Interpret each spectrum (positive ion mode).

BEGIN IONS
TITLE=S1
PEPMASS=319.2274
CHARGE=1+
69.0698 8 C5H9+
95.0857 12 C7H11+
97.0651 14 C6H9O+
107.0858 14 C8H11+
109.1015 15 C8H13+
121.1011 13
233.1538 23 C15H21O2+
261.1849 100 C17H25O2+
301.2161 18 C20H29O2+
319.2269 37 C20H31O3+ precursor
END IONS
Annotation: The ion is C20H31O3+. Retention 8.6 min.

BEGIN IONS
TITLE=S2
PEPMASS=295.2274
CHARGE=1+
69.0699 30 C5H9+
95.0858 44 C7H11+
107.0858 28 C8H11+
109.1014 67 C8H13+
121.1013 31
123.1168 30 C9H15+
137.0959 28 C9H13O+
149.1325 53 C11H17+
277.2162 59 C18H29O2+
295.2270 100 C18H31O3+ precursor
END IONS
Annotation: The ion is C18H31O3+. Retention 8.8 min.

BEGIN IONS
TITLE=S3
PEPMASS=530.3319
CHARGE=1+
81.0700 48 C6H9+
95.0859 57 C7H11+
105.0702 45 C8H9+
119.0856 51 C9H11+
121.1012 52
147.1168 52 C11H15+
161.1324 77 C12H17+
175.1481 57 C13H19+
241.1951 66 C18H25+
259.2054 100 C18H27O+
END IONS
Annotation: Likely formula C27H44O9 ([M+NH4]+, ion C27H48NO9+). Retention 8.5 min.

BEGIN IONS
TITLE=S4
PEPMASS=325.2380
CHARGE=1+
57.0701 73 C4H9+
69.0698 61 C5H9+
95.0857 88 C7H11+
109.1014 100 C8H13+
111.0443 61 C6H7O2+
121.1012 77
279.1960 61 C17H27O3+
279.2320 82 C18H31O2+
289.2162 89 C19H29O2+
307.2267 77 C19H31O3+
END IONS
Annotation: The ion is C19H33O4+. Retention 8.7 min.

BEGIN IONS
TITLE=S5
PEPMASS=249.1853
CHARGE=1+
133.1010 8 C10H13+
147.1167 8 C11H15+
163.1479 12 C12H19+
173.1323 8 C13H17+
189.1635 9 C14H21+
203.1794 11 C15H23+
213.1636 27 C16H21+
221.1900 7 C15H25O+
231.1744 19 C16H23O+
249.1848 100 C16H25O2+ precursor
END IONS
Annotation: The ion is C16H25O2+. Retention 8.6 min.

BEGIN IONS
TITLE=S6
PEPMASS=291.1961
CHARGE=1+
81.0699 20 C6H9+
95.0857 26 C7H11+
107.0858 22 C8H11+
109.1015 26 C8H13+
121.1013 22
123.0805 25
191.1428 52 C13H19O+
263.2004 17 C17H27O2+
273.1847 40 C18H25O2+
291.1955 100 C18H27O3+ precursor
END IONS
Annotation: The ion is C18H27O3+. Retention 8.6 min.

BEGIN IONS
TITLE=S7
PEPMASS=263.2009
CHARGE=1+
81.0700 16 C6H9+
93.0701 14 C7H9+
95.0857 19 C7H11+
107.0859 16 C8H11+
109.1014 17 C8H13+
123.0805 16
217.1951 14 C16H25+
235.2057 31 C16H27O+
245.1905 16 C17H25O+
263.2014 100 C17H27O2+ precursor
END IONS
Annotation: The ion is C17H27O2+. Retention 8.5 min.

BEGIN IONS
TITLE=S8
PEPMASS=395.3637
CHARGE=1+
81.0700 5 C6H9+
95.0859 6 C7H11+
107.0858 5 C8H11+
109.1014 6 C8H13+
121.1013 5
123.0805 7
197.2010 45 C12H25N2+
198.1852 4 C12H24NO+
377.3524 32 C24H45N2O+
395.3628 100 C24H47N2O2+ precursor
END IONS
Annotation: Best ion formula, uncertain: C24H47N2O2+. Retention 8.7 min.

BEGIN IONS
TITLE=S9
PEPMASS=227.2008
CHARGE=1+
69.0699 63 C5H9+
95.0857 81 C7H11+
109.1014 79 C8H13+
121.1013 57
123.1169 83 C9H15+
135.1167 41
149.1325 43 C11H17+
151.1481 100 C11H19+
191.1792 92 C14H23+
227.1999 36 C14H27O2+ precursor
END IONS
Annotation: Likely formula C14H26O2 ([M+H]+, ion C14H27O2+). Retention 8.5 min.

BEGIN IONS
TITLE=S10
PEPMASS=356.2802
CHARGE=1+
95.0858 13 C7H11+
109.1014 11 C8H13+
123.0805 9
140.1068 29 C8H14NO+
158.1175 100 C8H16NO2+
176.1280 50 C8H18NO3+
321.2425 16 C20H33O3+
338.2694 19 C20H36NO3+
339.2527 9 C20H35O4+
356.2798 49 C20H38NO4+ precursor
END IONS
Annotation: The ion is C20H38NO4+. Retention 8.7 min.

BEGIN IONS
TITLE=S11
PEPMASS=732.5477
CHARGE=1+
57.0337 8 C3H5O+
59.0493 100 C3H7O+
115.0754 5 C6H11O2+
117.0911 41 C6H13O2+
175.1327 17 C9H19O3+
233.1748 7 C12H25O4+
END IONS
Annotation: [M+NH4]+ of C36H74O13: PPG (12), CC(O)COC(C)COC(C)COC(C)COC(C)COC(C)COC(C)COC(C)COC(C)COC(C)COC(C)COC(C)CO. Likely class: Organooxygen compounds. Retention 8.7 min.
Chance of each structure for C36H74O13 [M+NH4]+: PPG (12), CC(O)COC(C)COC(C)COC(C)COC(C)COC(C)COC(C)COC(C)COC(C)COC(C)COC(C)COC(C)CO (95%); something else (5%)

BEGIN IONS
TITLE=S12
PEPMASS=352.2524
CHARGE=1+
69.0699 11 C5H9+
81.0701 17 C6H9+
83.0857 10 C6H11+
95.0858 20 C7H11+
109.1015 16 C8H13+
124.0063 71 C2H6NO3S+
185.1534 15 C11H21O2+
252.2688 13 C17H34N+
334.2414 100 C17H36NO3S+
352.2527 51 C17H38NO4S+ precursor
END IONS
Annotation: Likely formula C17H37NO4S ([M+H]+, ion C17H38NO4S+). Likely class: Organic sulfonic acids and derivatives. Retention 8.4 min.
Chance of each structure for C17H37NO4S [M+H]+: Capnine, CC(C)CCCCCCCCCCCC(O)C(N)CS(=O)(=O)O (30%); CCCCCCCCCCCCCCC(O)C(N)CS(=O)(=O)O (in silico) (8%); something else (62%)

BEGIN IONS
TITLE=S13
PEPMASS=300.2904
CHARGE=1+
57.0701 6 C4H9+
58.0653 12 C3H8N+
71.0856 4 C5H11+
85.1013 2 C6H13+
104.0709 20 C4H10NO2+
109.1015 2 C8H13+
112.0759 3 C6H10NO+
130.1589 4 C8H20N+
282.2427 8
300.2899 100 C18H38NO2+ precursor
END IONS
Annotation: The ion is C18H38NO2+. Retention 8.4 min.

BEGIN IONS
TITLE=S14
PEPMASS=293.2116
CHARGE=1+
81.0699 36 C6H9+
95.0857 48 C7H11+
107.0858 26 C8H11+
109.1014 46 C8H13+
121.1013 31
123.0804 40
123.1168 25 C9H15+
247.2058 29 C17H27O+
275.2006 100 C18H27O2+
293.2111 75 C18H29O3+ precursor
END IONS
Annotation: The ion is C18H29O3+. Retention 8.6 min.

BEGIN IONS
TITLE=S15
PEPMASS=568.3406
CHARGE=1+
60.0810 6 C3H10N+
86.0965 20 C5H12N+
97.0650 4 C6H9O+
99.0442 4 C5H7O2+
104.1073 68 C5H14NO+
125.0000 8 C2H6O4P+
184.0732 100 C5H15NO4P+
550.3265 5
568.3412 19 C30H51NO7P+ precursor
END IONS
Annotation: Lipid: LPC 22:6 (C30H50NO7P, [M+H]+). Retention 8.8 min.

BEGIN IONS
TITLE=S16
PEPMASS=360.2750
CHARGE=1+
81.0700 51 C6H9+
95.0858 58 C7H11+
109.1014 50 C8H13+
123.1168 33 C9H15+
247.2058 36 C17H27O+
265.2160 39 C17H29O2+
275.2006 49 C18H27O2+
279.2318 73 C18H31O2+
293.2112 100 C18H29O3+
325.2375 54 C19H33O4+
END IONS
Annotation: The ion is C19H38NO5+. Retention 8.7 min.

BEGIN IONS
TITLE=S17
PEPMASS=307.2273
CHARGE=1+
81.0700 55 C6H9+
95.0857 79 C7H11+
109.1014 74 C8H13+
121.1012 55
123.0805 49
123.1169 46 C9H15+
137.0959 53 C9H13O+
289.1803 67
289.2164 100 C19H29O2+
307.2268 85 C19H31O3+ precursor
END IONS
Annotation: The ion is C19H31O3+. Retention 8.6 min.

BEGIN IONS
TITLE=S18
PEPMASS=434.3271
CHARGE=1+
69.0699 14 C5H9+
95.0858 13 C7H11+
97.0651 20 C6H9O+
99.0443 15 C5H7O2+
109.1012 11 C8H13+
112.1123 100 C7H14N+
126.0220 49
416.2800 16
416.3196 13
434.3267 71 C26H44NO4+ precursor
END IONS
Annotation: The ion is C26H44NO4+. Likely class: Steroids and steroid derivatives. Retention 8.8 min.

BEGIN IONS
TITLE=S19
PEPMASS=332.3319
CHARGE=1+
58.0653 16 C3H8N+
91.0544 45 C7H7+
237.1848 2
240.2684 24 C16H34N+
332.3311 100 C23H42N+ precursor
END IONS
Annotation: The ion is C23H42N+. Likely class: Benzene and substituted derivatives. Retention 8.7 min.

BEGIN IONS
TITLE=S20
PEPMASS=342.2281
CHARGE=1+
57.0701 53 C4H9+
149.0961 39 C10H13O+
229.1587 53 C16H21O+
247.1692 38 C16H23O2+
257.1536 24 C17H21O2+
275.1641 100 C17H23O3+
279.1955 99 C17H27O3+
293.1746 63 C17H25O4+
311.1854 34 C17H27O5+
325.2013 76 C18H29O5+
END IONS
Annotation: Likely formula C18H28O5 ([M+NH4]+, ion C18H32NO5+). Retention 8.7 min.

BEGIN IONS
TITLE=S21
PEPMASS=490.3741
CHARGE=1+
104.1073 100 C5H14NO+
132.1019 20 C6H14NO2+
490.3732 94 C26H52NO7+ precursor
END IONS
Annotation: The ion is C26H52NO7+. Retention 8.8 min.

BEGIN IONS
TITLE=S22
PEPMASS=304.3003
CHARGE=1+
58.0653 13 C3H8N+
91.0544 48 C7H7+
95.0857 4 C7H11+
97.0650 3
113.0600 4
123.0806 3
127.0753 4
169.0859 4
212.2372 23 C14H30N+
304.3002 100 C21H38N+ precursor
END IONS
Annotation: The ion is C21H38N+. Likely class: Benzene and substituted derivatives. Retention 8.5 min.

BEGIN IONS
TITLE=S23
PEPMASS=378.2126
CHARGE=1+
55.0545 49 C4H7+
57.0337 100 C3H5O+
71.0491 58 C4H7O+
85.0649 65 C5H9O+
97.0650 88 C6H9O+
99.0443 88 C5H7O2+
101.0600 47 C5H9O2+
115.0755 48 C6H11O2+
141.0907 51 C8H13O2+
378.2119 94 C17H32NO8+ precursor
END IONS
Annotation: The ion is C17H32NO8+. Retention 8.5 min.
Chance of each structure for C17H28O8 [M+NH4]+: C(OCC(COCC1CO1)(COCC1CO1)COCC1CO1)C1CO1 (23%); something else (77%)

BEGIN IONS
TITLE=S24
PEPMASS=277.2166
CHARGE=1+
81.0700 22 C6H9+
93.0701 23 C7H9+
95.0857 28 C7H11+
107.0858 29 C8H11+
109.1014 29 C8H13+
121.1013 31
123.0804 29
135.1166 24 C10H15+
259.1695 24
277.2162 100 C18H29O2+ precursor
END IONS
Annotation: The ion is C18H29O2+. Likely class: Prenol lipids. Retention 8.5 min.

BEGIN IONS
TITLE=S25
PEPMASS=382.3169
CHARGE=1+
57.0701 10 C4H9+
59.0493 100 C3H7O+
115.1119 19 C7H15O+
117.0912 9 C6H13O2+
173.1535 22 C10H21O2+
365.2899 8 C19H41O6+
END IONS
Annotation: Likely formula C19H40O6 ([M+NH4]+, ion C19H44NO6+). Likely class: Organooxygen compounds. Retention 8.4 min.
Chance of each structure for C19H40O6 [M+NH4]+: 5,8,11,14-tetramethyl-4,7,10,13,16-pentaoxaicosan-2-ol, CCCCOCC(C)OCC(C)OCC(C)OCC(C)OCC(C)O (21%); CCCCOC(C)COC(C)COC(C)COC(C)COC(C)CO (10%); CC(C)COC(C)COC(C)COC(C)COC(C)COC(C)CO (6%); something else (63%)

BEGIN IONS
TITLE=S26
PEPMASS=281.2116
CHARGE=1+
69.0698 10 C5H9+
81.0700 13 C6H9+
95.0857 17 C7H11+
109.1014 17 C8H13+
121.1013 12
123.0805 12
123.1167 10 C9H15+
235.2057 16 C16H27O+
263.2006 100 C17H27O2+
281.2114 25 C17H29O3+ precursor
END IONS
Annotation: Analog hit: FA 18:2;O3 | [M+H-2H2O]+ | delta -12.0000 | -C. Ion formula C17H29O3+. The formula is firmer than the structure. Retention 8.5 min.

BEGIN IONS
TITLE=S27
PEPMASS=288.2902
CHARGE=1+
57.0701 5 C4H9+
83.0856 6 C6H11+
88.0758 9 C4H10NO+
106.0865 15 C4H12NO2+
113.0598 6
123.1168 4 C9H15+
193.1581 4
221.1536 10
253.1799 6
288.2897 100 C17H38NO2+ precursor
END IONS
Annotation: The ion is C17H38NO2+. Retention 8.6 min.
Chance of each structure for C17H34O2 [M+NH4]+: Methyl hexadecanoate, CCCCCCCCCCCCCCCC(=O)OC (30%); FA 17:0, CCCCCCCCCCCCCCCCC(=O)O (23%); something else (47%)

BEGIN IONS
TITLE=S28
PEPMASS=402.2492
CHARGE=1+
69.0699 22 C5H9+
95.0857 31 C7H11+
97.0651 100 C6H9O+
99.0443 61 C5H7O2+
101.0600 57 C5H9O2+
109.1014 25 C8H13+
113.0599 23 C6H9O2+
123.0805 33
141.0908 23 C8H13O2+
283.2631 56 C18H35O2+
END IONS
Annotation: Best ion formula, uncertain: C20H36NO7+. Retention 8.7 min.

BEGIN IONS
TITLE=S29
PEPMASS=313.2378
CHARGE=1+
57.0701 25 C4H9+
69.0698 28 C5H9+
81.0699 31 C6H9+
83.0856 28 C6H11+
95.0858 47 C7H11+
109.1014 56 C8H13+
121.1013 30
123.1169 26 C9H15+
277.2163 100 C18H29O2+
295.2275 53 C18H31O3+
END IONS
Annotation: The ion is C18H33O4+. Retention 8.7 min.

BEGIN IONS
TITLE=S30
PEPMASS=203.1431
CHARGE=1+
79.0543 3 C6H7+
81.0700 15 C6H9+
83.0492 11 C5H7O+
119.0856 3 C9H11+
121.1012 6
133.1011 3 C10H13+
147.0804 6 C10H11O+
161.0960 10 C11H13O+
185.1322 5 C14H17+
203.1430 100 C14H19O+ precursor
END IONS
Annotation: The ion is C14H19O+. Retention 8.5 min.

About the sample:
Source given for the study: environmental samples
Instrument: Q Exactive
Preparation in this study: Seawater (200 L) filtered, acidified, solid phase extracted (PPL), eluted; analysed by LC-MS/MS in positive mode, data-dependent acquisition, Q Exactive.
Sample: setting: pier surface seawater; extract: solid phase extraction (PPL); method: positive mode, MS2 DDA, Q Exactive; material: surface seawater dissolved organic matter
Project: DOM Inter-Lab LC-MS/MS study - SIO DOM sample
